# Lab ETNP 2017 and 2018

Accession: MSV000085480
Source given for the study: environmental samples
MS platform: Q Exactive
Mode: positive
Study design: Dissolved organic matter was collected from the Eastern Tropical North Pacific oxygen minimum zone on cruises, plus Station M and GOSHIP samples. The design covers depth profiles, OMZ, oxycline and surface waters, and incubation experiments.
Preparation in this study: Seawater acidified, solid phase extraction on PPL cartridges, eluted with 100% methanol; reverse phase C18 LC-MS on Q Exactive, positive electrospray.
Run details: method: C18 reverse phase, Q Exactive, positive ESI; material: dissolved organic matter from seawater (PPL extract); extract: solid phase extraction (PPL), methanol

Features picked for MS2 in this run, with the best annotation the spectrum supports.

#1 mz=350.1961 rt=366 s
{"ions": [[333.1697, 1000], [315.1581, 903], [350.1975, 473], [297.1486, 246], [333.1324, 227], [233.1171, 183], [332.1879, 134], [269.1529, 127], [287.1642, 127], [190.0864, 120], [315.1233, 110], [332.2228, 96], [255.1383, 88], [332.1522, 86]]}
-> Main product ions: 333.1697 C19H25O5+, 315.1581 C19H23O4+, 297.1486 C19H21O3+. Composition C19H28NO5+; not identified further.

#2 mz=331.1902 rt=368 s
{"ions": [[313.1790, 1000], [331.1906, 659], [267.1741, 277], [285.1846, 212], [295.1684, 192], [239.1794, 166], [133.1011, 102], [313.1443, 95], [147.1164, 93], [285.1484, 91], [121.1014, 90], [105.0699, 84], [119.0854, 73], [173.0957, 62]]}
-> Assigned ions: 313.1790 C20H25O3+, 285.1846 C19H25O2+, 267.1741 C19H23O+. Composition C20H27O4+; not identified further.

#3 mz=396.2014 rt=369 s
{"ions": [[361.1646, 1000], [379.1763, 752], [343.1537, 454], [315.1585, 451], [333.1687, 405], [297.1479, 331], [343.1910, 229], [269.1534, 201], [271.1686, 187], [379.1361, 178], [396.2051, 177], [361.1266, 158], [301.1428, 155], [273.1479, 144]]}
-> Assigned ions: 379.1763 C20H27O7+, 361.1646 C20H25O6+, 343.1537 C20H23O5+, 315.1585 C19H23O4+. C20H30NO7+; most likely C20H26O7 as [M+NH4]+. No structure assigned.

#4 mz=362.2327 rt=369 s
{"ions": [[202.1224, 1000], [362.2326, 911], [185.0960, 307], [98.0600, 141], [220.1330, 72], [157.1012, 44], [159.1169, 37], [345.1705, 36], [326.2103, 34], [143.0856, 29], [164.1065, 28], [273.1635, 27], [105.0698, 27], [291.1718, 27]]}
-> Main product ions: 220.1330 C13H18NO2+, 202.1224 C13H16NO+, 185.0960 C13H13O+, 157.1012 C12H13+, 98.0600 C5H8NO+. Composition C21H32NO4+; not identified further.

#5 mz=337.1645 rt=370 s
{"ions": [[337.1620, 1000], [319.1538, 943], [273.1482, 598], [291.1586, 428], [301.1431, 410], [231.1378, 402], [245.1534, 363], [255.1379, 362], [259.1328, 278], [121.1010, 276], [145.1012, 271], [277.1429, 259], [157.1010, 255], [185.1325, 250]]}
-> No annotation.

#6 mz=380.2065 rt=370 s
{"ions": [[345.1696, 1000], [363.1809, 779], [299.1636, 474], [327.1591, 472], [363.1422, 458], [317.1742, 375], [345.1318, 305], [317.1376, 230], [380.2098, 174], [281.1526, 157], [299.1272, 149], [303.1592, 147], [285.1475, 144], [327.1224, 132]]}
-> Assigned ions: 363.1809 C20H27O6+, 345.1696 C20H25O5+, 327.1591 C20H23O4+, 317.1742 C19H25O4+, 317.1376 C18H21O5+, 299.1636 C19H23O3+. C20H30NO6+; most likely C20H26O6 as [M+NH4]+. No structure assigned.

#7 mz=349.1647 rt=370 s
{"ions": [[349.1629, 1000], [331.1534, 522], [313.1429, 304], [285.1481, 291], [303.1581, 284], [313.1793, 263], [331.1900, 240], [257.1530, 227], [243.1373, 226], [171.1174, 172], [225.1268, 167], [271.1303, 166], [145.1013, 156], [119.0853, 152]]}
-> Composition C19H25O6+; not identified further.

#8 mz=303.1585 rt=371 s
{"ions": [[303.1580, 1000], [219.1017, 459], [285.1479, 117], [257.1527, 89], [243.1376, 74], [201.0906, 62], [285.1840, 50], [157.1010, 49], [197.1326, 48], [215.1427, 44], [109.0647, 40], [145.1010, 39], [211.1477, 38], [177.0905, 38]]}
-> Fragments: 285.1479 C18H21O3+, 257.1527 C17H21O2+, 243.1376 C16H19O2+, 219.1017 C13H15O3+. Composition C18H23O4+; not identified further.

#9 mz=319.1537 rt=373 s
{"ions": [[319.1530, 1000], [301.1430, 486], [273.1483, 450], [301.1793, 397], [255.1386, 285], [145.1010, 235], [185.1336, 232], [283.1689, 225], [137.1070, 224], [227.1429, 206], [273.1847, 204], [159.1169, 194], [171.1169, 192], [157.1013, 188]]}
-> Main product ions: 301.1430 C18H21O4+, 273.1483 C17H21O3+, 255.1386 C17H19O2+, 145.1010 C11H13+. Composition C18H23O5+; not identified further. May be an in-source fragment.

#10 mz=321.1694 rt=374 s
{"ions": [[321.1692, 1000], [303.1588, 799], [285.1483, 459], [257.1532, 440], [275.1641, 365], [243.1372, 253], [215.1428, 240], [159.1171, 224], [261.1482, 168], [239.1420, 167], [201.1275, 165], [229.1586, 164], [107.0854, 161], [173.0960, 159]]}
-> Main product ions: 303.1588 C18H23O4+, 285.1483 C18H21O3+. Composition C18H25O5+; not identified further.

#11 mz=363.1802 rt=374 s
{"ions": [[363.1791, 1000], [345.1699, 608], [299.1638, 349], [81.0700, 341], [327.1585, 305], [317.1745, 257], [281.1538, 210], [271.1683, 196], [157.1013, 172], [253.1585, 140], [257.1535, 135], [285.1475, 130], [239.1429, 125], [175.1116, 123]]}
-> Fragments: 345.1699 C20H25O5+, 327.1585 C20H23O4+, 299.1638 C19H23O3+, 81.0700 C6H9+. Composition C20H27O6+; not identified further.

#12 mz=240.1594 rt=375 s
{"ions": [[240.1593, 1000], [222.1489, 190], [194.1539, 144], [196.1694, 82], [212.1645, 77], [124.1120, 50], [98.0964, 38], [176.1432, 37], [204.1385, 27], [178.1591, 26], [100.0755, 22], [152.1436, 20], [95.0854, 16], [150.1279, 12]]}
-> Fragment formulas: 222.1489 C13H20NO2+, 212.1645 C12H22NO2+, 196.1694 C12H22NO+, 194.1539 C12H20NO+, 124.1120 C8H14N+, 98.0964 C6H12N+. Composition C13H22NO3+; not identified further.

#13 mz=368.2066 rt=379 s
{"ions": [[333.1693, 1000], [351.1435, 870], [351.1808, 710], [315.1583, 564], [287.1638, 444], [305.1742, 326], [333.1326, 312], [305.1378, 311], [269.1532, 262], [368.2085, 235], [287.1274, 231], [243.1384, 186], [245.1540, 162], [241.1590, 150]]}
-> C19H30NO6+; most likely C19H26O6 as [M+NH4]+. No structure assigned.

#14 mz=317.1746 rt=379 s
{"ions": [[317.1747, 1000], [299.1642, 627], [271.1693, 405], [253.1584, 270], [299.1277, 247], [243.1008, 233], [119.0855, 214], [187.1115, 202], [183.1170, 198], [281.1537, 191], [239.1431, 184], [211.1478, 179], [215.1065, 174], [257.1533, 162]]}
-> Peaks explained: 299.1642 C19H23O3+, 271.1693 C18H23O2+. Composition C19H25O4+; not identified further.

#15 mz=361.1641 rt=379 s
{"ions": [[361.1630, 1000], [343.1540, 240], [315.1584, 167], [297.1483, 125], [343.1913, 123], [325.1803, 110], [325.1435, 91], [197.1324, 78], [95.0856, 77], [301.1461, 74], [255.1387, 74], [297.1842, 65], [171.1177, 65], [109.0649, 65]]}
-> Peaks explained: 343.1540 C20H23O5+, 325.1435 C20H21O4+, 315.1584 C19H23O4+, 297.1483 C19H21O3+. Composition C20H25O6+; not identified further.

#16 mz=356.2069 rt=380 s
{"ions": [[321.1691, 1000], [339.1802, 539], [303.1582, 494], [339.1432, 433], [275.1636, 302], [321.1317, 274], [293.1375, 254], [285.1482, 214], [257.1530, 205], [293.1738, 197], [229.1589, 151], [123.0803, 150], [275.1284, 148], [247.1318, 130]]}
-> Composition C18H30NO6+; not identified further.

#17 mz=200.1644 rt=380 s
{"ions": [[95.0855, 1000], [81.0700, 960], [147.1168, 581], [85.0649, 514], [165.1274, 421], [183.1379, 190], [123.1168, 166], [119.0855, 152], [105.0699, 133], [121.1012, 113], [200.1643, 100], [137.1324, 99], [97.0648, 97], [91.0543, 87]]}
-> Main product ions: 147.1168 C11H15+, 95.0855 C7H11+, 85.0649 C5H9O+, 81.0700 C6H9+. Composition C11H22NO2+; not identified further.

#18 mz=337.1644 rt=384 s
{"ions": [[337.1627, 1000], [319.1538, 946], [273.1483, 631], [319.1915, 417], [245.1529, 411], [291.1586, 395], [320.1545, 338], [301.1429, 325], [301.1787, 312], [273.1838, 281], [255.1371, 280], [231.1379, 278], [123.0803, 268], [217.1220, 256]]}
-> Peaks explained: 319.1538 C18H23O5+, 273.1483 C17H21O3+. C18H25O6+; most likely C18H24O6 as [M+H]+. No structure assigned.

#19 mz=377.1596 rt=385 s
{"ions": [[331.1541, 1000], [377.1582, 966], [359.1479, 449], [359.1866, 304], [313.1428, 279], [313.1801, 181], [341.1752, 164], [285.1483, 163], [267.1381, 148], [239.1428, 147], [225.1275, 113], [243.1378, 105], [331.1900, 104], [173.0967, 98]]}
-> Main product ions: 359.1479 C20H23O6+, 331.1541 C19H23O5+, 313.1428 C19H21O4+. C20H25O7+; most likely C20H24O7 as [M+H]+. No structure assigned.
Chance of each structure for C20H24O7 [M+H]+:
Ailanthone, C=C1C(O)C2(O)OCC34C(CC5C(C)=CC(=O)C(O)C5(C)C23)OC(=O)CC14 0.45
Shinjudilactone, CC1=CC(=O)C(O)C2(C)C1CC1OC(=O)CC3C(C)C4(O)C(=O)OCC13C42 0.17
C=C1CC23CC1CCC2C1(C(=O)O)CCC(=O)C(C)(C(=O)O)C1C3C(=O)O 0.05
CC1C(O)C2OC(=O)C13CCC14CC(OC1=O)C(O)C(C)(O)C1=C4C3C2C1 0.04
Sculponin g, C=C1C(=O)C23CC1CC(O)C2C12COC4OC(O)C(C)(CCC1OC3=O)C42 0.03
not listed 0.26

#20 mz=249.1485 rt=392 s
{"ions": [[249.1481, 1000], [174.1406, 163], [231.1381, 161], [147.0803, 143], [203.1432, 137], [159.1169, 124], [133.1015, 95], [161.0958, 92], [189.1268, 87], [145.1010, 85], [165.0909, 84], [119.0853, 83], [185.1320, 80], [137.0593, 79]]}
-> Peaks explained: 231.1381 C15H19O2+, 203.1432 C14H19O+, 159.1169 C12H15+, 147.0803 C10H11O+. C15H21O3+; most likely C15H20O3 as [M+H]+. No structure assigned.

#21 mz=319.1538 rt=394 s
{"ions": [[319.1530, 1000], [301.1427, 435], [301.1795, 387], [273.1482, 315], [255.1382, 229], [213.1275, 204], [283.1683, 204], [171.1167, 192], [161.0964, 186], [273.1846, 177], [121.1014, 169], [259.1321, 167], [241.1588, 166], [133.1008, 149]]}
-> Peaks explained: 301.1427 C18H21O4+, 273.1482 C17H21O3+. Composition C18H23O5+; not identified further. May be an in-source fragment.

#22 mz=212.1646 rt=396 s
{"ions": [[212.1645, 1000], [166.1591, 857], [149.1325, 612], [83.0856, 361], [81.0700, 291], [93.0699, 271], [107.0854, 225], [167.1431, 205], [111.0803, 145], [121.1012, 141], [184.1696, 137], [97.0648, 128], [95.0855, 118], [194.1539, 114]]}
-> Main product ions: 166.1591 C11H20N+, 149.1325 C11H17+. Composition C12H22NO2+; not identified further.

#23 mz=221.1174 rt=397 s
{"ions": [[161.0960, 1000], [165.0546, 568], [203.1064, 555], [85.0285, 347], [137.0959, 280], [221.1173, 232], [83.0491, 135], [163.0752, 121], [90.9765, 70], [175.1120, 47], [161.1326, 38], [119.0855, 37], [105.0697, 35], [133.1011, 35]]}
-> Peaks explained: 165.0546 C9H9O3+, 161.0960 C11H13O+. Composition C13H17O3+; not identified further.

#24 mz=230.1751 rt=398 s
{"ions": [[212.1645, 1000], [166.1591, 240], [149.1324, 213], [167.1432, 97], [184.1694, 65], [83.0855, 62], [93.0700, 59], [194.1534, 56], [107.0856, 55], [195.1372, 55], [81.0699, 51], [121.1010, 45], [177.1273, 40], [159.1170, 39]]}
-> C12H24NO3+; most likely C12H23NO3 as [M+H]+. No structure assigned.
Chance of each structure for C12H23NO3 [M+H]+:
12-amino-12-oxododecanoic acid, NC(=O)CCCCCCCCCCC(=O)O (in silico) 0.21
not listed 0.79

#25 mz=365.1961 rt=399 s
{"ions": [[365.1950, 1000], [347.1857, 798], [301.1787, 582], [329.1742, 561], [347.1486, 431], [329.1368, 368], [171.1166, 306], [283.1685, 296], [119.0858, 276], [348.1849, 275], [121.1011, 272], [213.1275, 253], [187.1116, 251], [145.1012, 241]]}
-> Composition C20H29O6+; not identified further.

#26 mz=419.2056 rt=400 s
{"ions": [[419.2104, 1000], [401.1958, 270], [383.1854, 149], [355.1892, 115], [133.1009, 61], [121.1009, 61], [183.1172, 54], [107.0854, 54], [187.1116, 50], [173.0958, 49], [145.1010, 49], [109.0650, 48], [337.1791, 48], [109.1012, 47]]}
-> Unassigned.

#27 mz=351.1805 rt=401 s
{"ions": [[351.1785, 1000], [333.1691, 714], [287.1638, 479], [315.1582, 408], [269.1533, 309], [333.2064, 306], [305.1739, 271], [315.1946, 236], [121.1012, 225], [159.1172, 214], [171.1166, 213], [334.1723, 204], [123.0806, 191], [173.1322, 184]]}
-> Composition C19H27O6+; not identified further.

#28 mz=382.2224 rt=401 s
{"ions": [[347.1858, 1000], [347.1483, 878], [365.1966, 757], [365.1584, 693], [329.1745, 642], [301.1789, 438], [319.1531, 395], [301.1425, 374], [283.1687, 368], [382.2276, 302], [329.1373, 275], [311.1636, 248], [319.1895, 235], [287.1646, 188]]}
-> Peaks explained: 365.1966 C20H29O6+, 347.1858 C20H27O5+, 329.1745 C20H25O4+, 319.1531 C18H23O5+, 301.1789 C19H25O3+, 301.1425 C18H21O4+. C20H32NO6+; most likely C20H28O6 as [M+NH4]+. No structure assigned.

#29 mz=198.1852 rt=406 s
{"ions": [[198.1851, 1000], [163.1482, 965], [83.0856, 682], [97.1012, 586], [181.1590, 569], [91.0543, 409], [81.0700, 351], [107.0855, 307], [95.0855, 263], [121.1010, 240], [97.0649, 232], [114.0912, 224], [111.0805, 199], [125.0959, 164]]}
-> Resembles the [M+H-H2O]+ spectrum of 3-hydroxylauric acid (CCCCCCCCCC(O)CC(=O)O, m/z 199.1693); the precursor differs by +HN -O. Ion formula C12H24NO+. Likely change: O replaced by NH (such as acid to amide).

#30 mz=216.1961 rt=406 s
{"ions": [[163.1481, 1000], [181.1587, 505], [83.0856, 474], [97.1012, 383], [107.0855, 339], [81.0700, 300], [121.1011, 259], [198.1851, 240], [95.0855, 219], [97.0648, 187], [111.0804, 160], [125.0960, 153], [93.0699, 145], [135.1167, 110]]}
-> Assigned ions: 181.1587 C12H21O+, 163.1481 C12H19+, 83.0856 C6H11+. Composition C12H26NO2+; not identified further.

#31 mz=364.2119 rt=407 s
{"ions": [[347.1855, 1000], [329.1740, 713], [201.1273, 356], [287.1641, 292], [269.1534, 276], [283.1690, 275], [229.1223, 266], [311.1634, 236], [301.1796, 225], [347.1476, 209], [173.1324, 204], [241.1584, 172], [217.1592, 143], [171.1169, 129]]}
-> Assigned ions: 347.1855 C20H27O5+, 329.1740 C20H25O4+, 287.1641 C18H23O3+, 283.1690 C19H23O2+, 269.1534 C18H21O2+, 201.1273 C14H17O+. C20H30NO5+; most likely C20H26O5 as [M+NH4]+. No structure assigned.

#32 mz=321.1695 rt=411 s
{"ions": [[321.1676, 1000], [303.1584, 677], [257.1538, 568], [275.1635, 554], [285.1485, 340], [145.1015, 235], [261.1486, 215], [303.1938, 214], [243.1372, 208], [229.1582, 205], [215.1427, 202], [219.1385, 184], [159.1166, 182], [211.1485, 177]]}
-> No confident match or formula.

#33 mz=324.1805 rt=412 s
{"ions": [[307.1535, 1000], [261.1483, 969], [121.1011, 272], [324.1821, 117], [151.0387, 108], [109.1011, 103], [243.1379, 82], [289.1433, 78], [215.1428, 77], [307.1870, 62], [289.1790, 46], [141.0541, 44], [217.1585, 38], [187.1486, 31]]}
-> Fragment formulas: 307.1535 C17H23O5+, 261.1483 C16H21O3+. Composition C17H26NO5+; not identified further.
